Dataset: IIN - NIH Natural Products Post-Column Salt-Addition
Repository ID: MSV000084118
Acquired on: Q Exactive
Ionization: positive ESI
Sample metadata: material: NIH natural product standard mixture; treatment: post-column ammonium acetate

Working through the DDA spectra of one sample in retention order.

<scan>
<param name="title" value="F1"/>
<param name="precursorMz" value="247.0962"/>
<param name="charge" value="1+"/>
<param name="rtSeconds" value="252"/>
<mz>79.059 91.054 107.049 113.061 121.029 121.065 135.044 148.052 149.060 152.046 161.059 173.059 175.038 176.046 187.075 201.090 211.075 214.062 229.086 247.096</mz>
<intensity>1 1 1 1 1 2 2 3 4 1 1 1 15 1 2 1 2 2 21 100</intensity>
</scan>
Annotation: C14H14O4, [M+H]+: Marmesin or an isomer (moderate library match). CC(C)(O)C1Cc2cc3ccc(=O)oc3cc2O1. Belongs to Phenylpropanoids and polyketides / Coumarins and derivatives.
Peak assignments: 175.038 = C10H7O3+ loss of C4H8O; 211.075 = C14H11O2+ loss of 2 H2O; 229.086 = C14H13O3+ loss of H2O; 247.096 = C14H15O4+ precursor

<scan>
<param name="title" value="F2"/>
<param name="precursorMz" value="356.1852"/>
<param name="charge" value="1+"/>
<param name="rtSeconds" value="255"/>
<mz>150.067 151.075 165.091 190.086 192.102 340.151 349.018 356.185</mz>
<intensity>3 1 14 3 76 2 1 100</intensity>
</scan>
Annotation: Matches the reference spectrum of Tetrahydropalmatine. Formula C21H25NO4, ion [M+H]+, structure COc1cc2c(cc1OC)C1Cc3ccc(OC)c(OC)c3CN1CC2.
Peak assignments: 151.075 = C9H11O2+; 165.091 = C10H13O2+; 190.086 = C11H12NO2+; 192.102 = C11H14NO2+; 356.185 = C21H26NO4+ precursor

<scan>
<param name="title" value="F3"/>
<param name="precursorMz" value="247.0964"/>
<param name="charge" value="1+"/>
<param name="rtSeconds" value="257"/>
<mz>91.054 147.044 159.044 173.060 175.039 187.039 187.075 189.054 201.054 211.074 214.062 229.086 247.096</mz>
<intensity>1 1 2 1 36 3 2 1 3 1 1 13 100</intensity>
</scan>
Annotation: C14H15O4+; most likely C14H14O4 as [M+H]+. No structure assigned. Likely class: Coumarins and derivatives. Estimated probability 0.99.
Peak assignments: 159.044 = C10H7O2+ loss of C4H8O2; 175.039 = C10H7O3+ loss of C4H8O; 187.039 = C11H7O3+ loss of C3H8O; 187.075 = C12H11O2+ loss of C2H4O2; 201.054 = C12H9O3+ loss of C2H6O; 229.086 = C14H13O3+ loss of H2O; 247.096 = C14H15O4+ precursor
Possible structures for C14H14O4 [M+H]+ (probability): CC1(C)Oc2ccc3ccc(=O)oc3c2CC1O 28%; columbianetin, CC(C)(O)C1Cc2c(ccc3ccc(=O)oc23)O1 14%; CC1(CO)CCc2c(ccc3ccc(=O)oc23)O1 11%; CC(CO)C1Cc2c(ccc3ccc(=O)oc23)O1 (in silico) 8%; CC1(C)OC1Cc1c(O)ccc2ccc(=O)oc12 3%; other 36%

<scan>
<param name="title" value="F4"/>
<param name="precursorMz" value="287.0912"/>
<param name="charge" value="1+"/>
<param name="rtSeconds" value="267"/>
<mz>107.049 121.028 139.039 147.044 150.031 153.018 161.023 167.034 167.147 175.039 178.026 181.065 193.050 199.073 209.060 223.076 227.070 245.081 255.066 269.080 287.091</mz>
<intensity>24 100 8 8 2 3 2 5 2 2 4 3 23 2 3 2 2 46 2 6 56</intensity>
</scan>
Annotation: Putatively licochalcone B (C16H14O5, [M+H]+): COc1c(C=CC(=O)c2ccc(O)cc2)ccc(O)c1O.
Peak assignments: 107.049 = C7H7O+; 121.028 = C7H5O2+ (piece *C(=O)c1ccc(O)cc1); 139.039 = C7H7O3+ (piece *c1ccc(O)c(O)c1OC); 147.044 = C9H7O2+ coumaroyl acylium; 161.023 = C9H5O3+; 167.034 = C8H7O4+; 193.050 = C10H9O4+ (piece *C(=O)C=Cc1ccc(O)c(O)c1OC); 227.070 = C14H11O3+ loss of C2H4O2; 245.081 = C14H13O4+ loss of C2H2O; 255.066 = C15H11O4+ loss of CH4O; 269.080 = C16H13O4+ loss of H2O; 287.091 = C16H15O5+ precursor

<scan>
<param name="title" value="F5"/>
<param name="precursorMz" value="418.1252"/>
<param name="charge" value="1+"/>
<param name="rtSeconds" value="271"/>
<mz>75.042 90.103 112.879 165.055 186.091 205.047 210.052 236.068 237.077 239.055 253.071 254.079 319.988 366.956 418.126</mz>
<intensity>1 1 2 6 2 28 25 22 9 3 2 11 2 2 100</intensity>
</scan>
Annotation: C22H21NNaO6+; most likely C22H21NO6 as [M+Na]+. No structure assigned. Estimated probability 0.95.
Peak assignments: 165.055 = C9H9O3+; 186.091 = C12H12NO+; 205.047 = C9H10NaO4+; 210.052 = C11H9NNaO2+; 236.068 = C13H11NNaO2+; 237.077 = C13H12NNaO2+•; 239.055 = C11H11O6+; 254.079 = C13H13NNaO3+; 418.126 = C22H21NNaO6+ precursor

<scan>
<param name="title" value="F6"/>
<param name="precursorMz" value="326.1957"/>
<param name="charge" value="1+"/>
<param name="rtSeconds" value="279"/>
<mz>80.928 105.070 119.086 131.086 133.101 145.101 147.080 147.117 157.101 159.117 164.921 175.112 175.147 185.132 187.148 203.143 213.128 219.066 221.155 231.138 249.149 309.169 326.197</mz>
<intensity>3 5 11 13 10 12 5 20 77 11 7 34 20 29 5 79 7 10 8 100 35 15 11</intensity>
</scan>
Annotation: Composition C17H28NO5+; not identified further. Estimated probability 1.00.
Peak assignments: 105.070 = C8H9+; 119.086 = C9H11+; 131.086 = C10H11+; 133.101 = C10H13+; 145.101 = C11H13+; 147.080 = C10H11O+; 147.117 = C11H15+; 157.101 = C12H13+; 159.117 = C12H15+; 175.112 = C12H15O+; 175.147 = C13H19+; 185.132 = C14H17+; 187.148 = C14H19+; 203.143 = C14H19O+; 213.128 = C15H17O+; 231.138 = C15H19O2+ loss of C2H9NO3; 249.149 = C15H21O3+ loss of C2H7NO2; 309.169 = C17H25O5+ loss of NH3; 326.197 = C17H28NO5+ precursor

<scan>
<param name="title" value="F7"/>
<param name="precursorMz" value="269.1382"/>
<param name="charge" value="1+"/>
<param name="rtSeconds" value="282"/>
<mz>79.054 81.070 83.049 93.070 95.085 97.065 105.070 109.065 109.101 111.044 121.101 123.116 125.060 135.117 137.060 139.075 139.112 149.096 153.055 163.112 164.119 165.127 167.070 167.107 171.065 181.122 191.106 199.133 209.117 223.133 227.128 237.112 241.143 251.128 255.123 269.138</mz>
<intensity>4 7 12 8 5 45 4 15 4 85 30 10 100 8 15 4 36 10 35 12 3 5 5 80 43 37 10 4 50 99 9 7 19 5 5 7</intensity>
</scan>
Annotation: Composition C14H21O5+; not identified further. Estimated probability 1.00.
Peak assignments: 81.070 = C6H9+; 83.049 = C5H7O+; 93.070 = C7H9+; 95.085 = C7H11+; 97.065 = C6H9O+; 109.065 = C7H9O+; 111.044 = C6H7O2+; 121.101 = C9H13+; 123.116 = C9H15+; 125.060 = C7H9O2+; 135.117 = C10H15+; 137.060 = C8H9O2+; 139.075 = C8H11O2+; 139.112 = C9H15O+; 149.096 = C10H13O+; 153.055 = C8H9O3+; 163.112 = C11H15O+; 165.127 = C11H17O+; 167.070 = C9H11O3+; 167.107 = C10H15O2+; 171.065 = C8H11O4+ loss of C6H10O; 181.122 = C11H17O2+ loss of C3H4O3; 191.106 = C12H15O2+ loss of C2H6O3; 199.133 = C11H19O3+ loss of C3H2O2; 209.117 = C12H17O3+ loss of C2H4O2; 223.133 = C13H19O3+ loss of CH2O2; 227.128 = C12H19O4+ loss of C2H2O; 237.112 = C13H17O4+ loss of CH4O; 241.143 = C13H21O4+ loss of CO; 251.128 = C14H19O4+ loss of H2O; 255.123 = C13H19O5+ loss of CH2; 269.138 = C14H21O5+ precursor

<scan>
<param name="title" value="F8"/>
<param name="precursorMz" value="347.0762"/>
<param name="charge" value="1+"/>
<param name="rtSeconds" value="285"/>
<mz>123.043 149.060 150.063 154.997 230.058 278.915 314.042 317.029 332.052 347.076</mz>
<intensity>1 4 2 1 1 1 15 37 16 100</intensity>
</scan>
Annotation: [M+H]+ of C17H14O8: COc1c(O)c(OC)c2oc(-c3ccc(O)c(O)c3)cc(=O)c2c1O, or an isomer much like it. Estimated probability 0.95.
Peak assignments: 149.060 = C9H9O2+; 314.042 = C16H10O7+•; 317.029 = C15H9O8+ loss of C2H6; 332.052 = C16H12O8+•; 347.076 = C17H15O8+ precursor

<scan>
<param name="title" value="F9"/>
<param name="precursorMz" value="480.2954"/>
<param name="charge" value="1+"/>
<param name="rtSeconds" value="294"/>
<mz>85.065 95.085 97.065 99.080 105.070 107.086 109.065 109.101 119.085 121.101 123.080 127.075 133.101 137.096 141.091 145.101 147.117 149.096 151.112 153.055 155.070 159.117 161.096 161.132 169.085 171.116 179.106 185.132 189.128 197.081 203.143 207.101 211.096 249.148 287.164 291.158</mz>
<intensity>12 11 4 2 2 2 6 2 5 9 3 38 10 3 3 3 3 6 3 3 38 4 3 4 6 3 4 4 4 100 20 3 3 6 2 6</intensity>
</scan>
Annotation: C26H42NO7+; most likely C26H38O7 as [M+NH4]+. No structure assigned. Likely class: Pyrans. Estimated probability 0.98.
Peak assignments: 85.065 = C5H9O+; 95.085 = C7H11+; 97.065 = C6H9O+; 109.065 = C7H9O+; 119.085 = C9H11+; 121.101 = C9H13+; 127.075 = C7H11O2+; 133.101 = C10H13+; 149.096 = C10H13O+; 155.070 = C8H11O3+; 169.085 = C9H13O3+; 189.128 = C13H17O+; 197.081 = C10H13O4+; 203.143 = C14H19O+; 249.148 = C15H21O3+; 291.158 = C17H23O4+
Possible structures for C26H38O7 [M+NH4]+ (probability): COc1c(C)c(C(C)(O)C=C(C)C(O)C(C)=CC2(C)OC(C)C3(C)C(C)OC23)oc(=O)c1C (in silico) 11%; other 89%

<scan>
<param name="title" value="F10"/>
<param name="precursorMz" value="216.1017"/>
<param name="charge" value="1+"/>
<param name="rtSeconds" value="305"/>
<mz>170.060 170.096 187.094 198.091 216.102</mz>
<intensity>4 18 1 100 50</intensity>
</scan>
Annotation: C13H14NO2+; most likely C13H13NO2 as [M+H]+. No structure assigned. Estimated probability 0.99.
Peak assignments: 170.060 = C11H8NO+ loss of C2H6O; 170.096 = C12H12N+ loss of CH2O2; 198.091 = C13H12NO+ loss of H2O; 216.102 = C13H14NO2+ precursor

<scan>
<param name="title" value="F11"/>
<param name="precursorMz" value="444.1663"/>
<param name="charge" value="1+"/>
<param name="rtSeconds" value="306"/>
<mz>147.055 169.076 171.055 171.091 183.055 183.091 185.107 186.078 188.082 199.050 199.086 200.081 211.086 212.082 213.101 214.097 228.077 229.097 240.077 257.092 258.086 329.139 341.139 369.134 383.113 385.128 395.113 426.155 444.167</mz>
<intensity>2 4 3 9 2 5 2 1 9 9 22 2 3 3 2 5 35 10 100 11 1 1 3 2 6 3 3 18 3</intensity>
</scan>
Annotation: C24H22N5O4+; most likely C24H21N5O4 as [M+H]+. No structure assigned. Likely class: Diazanaphthalenes. Estimated probability 0.98.
Peak assignments: 171.091 = C11H11N2+; 183.091 = C12H11N2+; 188.082 = C10H10N3O+; 199.050 = C11H7N2O2+; 199.086 = C12H11N2O+; 214.097 = C12H12N3O+; 228.077 = C12H10N3O2+; 229.097 = C13H13N2O2+; 240.077 = C13H10N3O2+; 257.092 = C14H13N2O3+; 383.113 = C22H15N4O3+ loss of C2H7NO; 426.155 = C24H20N5O3+ loss of H2O; 444.167 = C24H22N5O4+ precursor

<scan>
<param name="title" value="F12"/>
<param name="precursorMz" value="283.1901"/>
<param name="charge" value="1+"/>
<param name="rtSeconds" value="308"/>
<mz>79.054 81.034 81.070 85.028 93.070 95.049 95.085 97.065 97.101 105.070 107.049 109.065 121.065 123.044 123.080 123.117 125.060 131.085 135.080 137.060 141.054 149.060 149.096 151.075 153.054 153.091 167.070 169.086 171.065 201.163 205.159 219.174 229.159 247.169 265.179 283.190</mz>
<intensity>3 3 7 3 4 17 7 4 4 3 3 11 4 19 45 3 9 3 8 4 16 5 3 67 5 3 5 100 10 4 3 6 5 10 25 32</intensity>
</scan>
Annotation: C16H27O4+; most likely C16H26O4 as [M+H]+. No structure assigned. Estimated probability 0.79.
Peak assignments: 81.070 = C6H9+; 95.049 = C6H7O+; 95.085 = C7H11+; 97.101 = C7H13+; 109.065 = C7H9O+; 121.065 = C8H9O+; 123.044 = C7H7O2+; 123.080 = C8H11O+; 125.060 = C7H9O2+; 135.080 = C9H11O+; 141.054 = C7H9O3+; 149.060 = C9H9O2+; 151.075 = C9H11O2+; 153.054 = C8H9O3+; 167.070 = C9H11O3+; 169.086 = C9H13O3+; 171.065 = C8H11O4+; 219.174 = C15H23O+ loss of CH2O2 + H2O; 229.159 = C16H21O+ loss of 3 H2O; 247.169 = C16H23O2+ loss of 2 H2O; 265.179 = C16H25O3+ loss of H2O; 283.190 = C16H27O4+ precursor
Possible structures for C16H26O4 [M+H]+ (probability): Pholiotone A, CCCCCCC(O)CC1CC2=C(O1)C(O)CCC2=O 7%; CCCCCCC(O)C1CCC2=C(O1)C(O)CCC2=O 6%; Pholiotone B, CCCCCCC(O)CC1CC2=C(CCC(O)C2=O)O1 6%; CCCCCC(O)CC1CCC2=C(O1)C(O)CCC2=O 3%; other 78%

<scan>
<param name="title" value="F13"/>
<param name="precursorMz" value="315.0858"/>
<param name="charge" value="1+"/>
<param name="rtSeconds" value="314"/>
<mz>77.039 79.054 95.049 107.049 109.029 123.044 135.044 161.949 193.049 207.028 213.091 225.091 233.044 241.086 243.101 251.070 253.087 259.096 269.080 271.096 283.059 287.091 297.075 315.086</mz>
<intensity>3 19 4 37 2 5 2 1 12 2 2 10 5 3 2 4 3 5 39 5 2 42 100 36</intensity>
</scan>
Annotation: Composition C17H15O6+; not identified further. Estimated probability 1.00.
Peak assignments: 79.054 = C6H7+; 107.049 = C7H7O+; 123.044 = C7H7O2+; 193.049 = C10H9O4+; 225.091 = C15H13O2+ loss of C2H2O4; 233.044 = C12H9O5+ loss of C5H6O; 259.096 = C15H15O4+ loss of C2O2; 269.080 = C16H13O4+ loss of CH2O2; 271.096 = C16H15O4+ loss of CO2; 287.091 = C16H15O5+ loss of CO; 297.075 = C17H13O5+ loss of H2O; 315.086 = C17H15O6+ precursor

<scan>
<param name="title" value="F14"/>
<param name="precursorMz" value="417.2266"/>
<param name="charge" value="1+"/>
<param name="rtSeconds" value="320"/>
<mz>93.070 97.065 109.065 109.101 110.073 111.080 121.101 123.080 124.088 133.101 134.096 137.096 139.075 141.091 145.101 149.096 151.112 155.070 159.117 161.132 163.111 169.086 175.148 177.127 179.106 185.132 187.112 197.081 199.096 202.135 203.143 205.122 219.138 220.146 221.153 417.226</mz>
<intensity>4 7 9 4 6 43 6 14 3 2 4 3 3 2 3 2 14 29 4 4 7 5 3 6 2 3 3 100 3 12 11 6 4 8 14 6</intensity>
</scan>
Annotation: Composition C24H33O6+; not identified further. Likely class: Fatty Acyls. Estimated probability 1.00.
Peak assignments: 93.070 = C7H9+; 97.065 = C6H9O+; 109.065 = C7H9O+; 109.101 = C8H13+; 111.080 = C7H11O+; 121.101 = C9H13+; 123.080 = C8H11O+; 151.112 = C10H15O+; 155.070 = C8H11O3+; 159.117 = C12H15+; 163.111 = C11H15O+; 169.086 = C9H13O3+; 177.127 = C12H17O+; 197.081 = C10H13O4+; 202.135 = C14H18O+•; 203.143 = C14H19O+; 205.122 = C13H17O2+; 221.153 = C14H21O2+; 417.226 = C24H33O6+ precursor
Possible structures (probability): Penicyrone B, COc1c(C)c(C(C)(O)C=C(C)C(O)C(C)=CC2(C)OC(C)C3(C)OC23)oc(=O)c1C as [M+H-H2O]+ 30%; Verrucosidin, COc1c(C)c(C2(C)OC2C(C)=CC(C)=CC2(C)OC(C)C3(C)OC23)oc(=O)c1C as [M+H]+ 23%; Verrucosidinol, COc1c(C)c(C(C)(O)C(O)C(C)=CC(C)=CC2(C)OC(C)C3(C)OC23)oc(=O)c1C as [M+H-H2O]+ 17%; Methyl norpenicyrone, COc1cc(=O)oc(C(C)(O)C=C(C)C(OC)C(C)=CC2(C)OC(C)C3(C)OC23)c1C as [M+H-H2O]+ 6%; other 24%

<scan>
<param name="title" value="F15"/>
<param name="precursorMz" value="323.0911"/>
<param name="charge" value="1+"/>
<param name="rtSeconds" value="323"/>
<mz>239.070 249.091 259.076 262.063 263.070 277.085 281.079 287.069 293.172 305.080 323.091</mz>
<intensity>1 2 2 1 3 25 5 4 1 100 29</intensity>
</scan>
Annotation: Putatively Tetrangomycin (C19H14O5, [M+H]+): CC1(O)CC(=O)c2c(ccc3c2C(=O)c2cccc(O)c2C3=O)C1.
Peak assignments: 239.070 = C15H11O3+ loss of C4H4O2; 249.091 = C17H13O2+ loss of C2H2O3; 259.076 = C18H11O2+ loss of CH2O2 + H2O; 263.070 = C17H11O3+ loss of C2H4O2; 277.085 = C18H13O3+ loss of CH2O2; 287.069 = C19H11O3+ loss of 2 H2O; 305.080 = C19H13O4+ loss of H2O; 323.091 = C19H15O5+ precursor

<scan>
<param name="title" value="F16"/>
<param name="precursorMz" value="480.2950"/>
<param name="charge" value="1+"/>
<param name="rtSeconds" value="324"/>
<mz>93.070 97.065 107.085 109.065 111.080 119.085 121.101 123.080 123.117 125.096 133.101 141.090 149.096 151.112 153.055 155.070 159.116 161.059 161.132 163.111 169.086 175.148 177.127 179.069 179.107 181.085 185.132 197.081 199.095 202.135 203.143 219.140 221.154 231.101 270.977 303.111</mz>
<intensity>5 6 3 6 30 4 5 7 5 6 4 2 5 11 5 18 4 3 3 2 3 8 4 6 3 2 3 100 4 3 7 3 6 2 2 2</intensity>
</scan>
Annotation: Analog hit: Verrucosidinol | COc1c(C)c(C(C)(O)C(O)C(C)=CC(C)=CC2(C)OC(C)C3(C)OC23)oc(=O)c1C | [M+NH4]+ | delta +28.0313 | +C2H4. Likely C26H38O7, observed as [M+NH4]+. The link is tentative.
Peak assignments: 93.070 = C7H9+; 97.065 = C6H9O+; 107.085 = C8H11+; 109.065 = C7H9O+; 111.080 = C7H11O+; 119.085 = C9H11+; 121.101 = C9H13+; 123.080 = C8H11O+; 123.117 = C9H15+; 125.096 = C8H13O+; 133.101 = C10H13+; 141.090 = C8H13O2+; 149.096 = C10H13O+; 151.112 = C10H15O+; 155.070 = C8H11O3+; 159.116 = C12H15+; 161.132 = C12H17+; 163.111 = C11H15O+; 169.086 = C9H13O3+; 175.148 = C13H19+; 177.127 = C12H17O+; 179.107 = C11H15O2+; 197.081 = C10H13O4+; 199.095 = C10H15O4+; 203.143 = C14H19O+; 221.154 = C14H21O2+

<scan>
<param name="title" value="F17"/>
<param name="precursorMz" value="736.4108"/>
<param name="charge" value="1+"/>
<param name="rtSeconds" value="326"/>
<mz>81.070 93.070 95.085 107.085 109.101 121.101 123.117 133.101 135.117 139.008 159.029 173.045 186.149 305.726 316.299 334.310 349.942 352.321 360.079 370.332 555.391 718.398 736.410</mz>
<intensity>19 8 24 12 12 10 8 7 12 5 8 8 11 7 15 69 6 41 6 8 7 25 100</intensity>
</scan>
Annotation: Best ion formula, uncertain: C35H62NO15+. Likely class: Carboxylic acids and derivatives. Estimated probability 0.89.
Peak assignments: 81.070 = C6H9+; 93.070 = C7H9+; 95.085 = C7H11+; 107.085 = C8H11+; 109.101 = C8H13+; 121.101 = C9H13+; 123.117 = C9H15+; 133.101 = C10H13+; 135.117 = C10H15+; 159.029 = C6H7O5+; 173.045 = C7H9O5+; 186.149 = C10H20NO2+; 316.299 = C22H38N+; 334.310 = C22H40NO+; 352.321 = C22H42NO2+; 370.332 = C22H44NO3+; 718.398 = C35H60NO14+ loss of H2O; 736.410 = C35H62NO15+ precursor

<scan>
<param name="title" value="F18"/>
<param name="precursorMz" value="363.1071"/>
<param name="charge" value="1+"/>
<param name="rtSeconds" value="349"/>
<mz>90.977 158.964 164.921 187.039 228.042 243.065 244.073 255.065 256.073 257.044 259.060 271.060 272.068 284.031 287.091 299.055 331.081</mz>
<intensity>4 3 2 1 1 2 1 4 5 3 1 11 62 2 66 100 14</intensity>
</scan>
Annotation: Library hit: methyl asterrate; C18H18O8; [M+H]+; c1(OC)cc(O)cc(C(=O)OC)c1Oc1cc(C)cc(O)c1C(=O)OC.
Peak assignments: 243.065 = C14H11O4+; 255.065 = C15H11O4+; 257.044 = C14H9O5+; 259.060 = C14H11O5+; 271.060 = C15H11O5+ loss of C3H8O3; 272.068 = C15H12O5+•; 287.091 = C16H15O5+ loss of C2H4O3; 299.055 = C16H11O6+ loss of C2H8O2; 331.081 = C17H15O7+ loss of CH4O
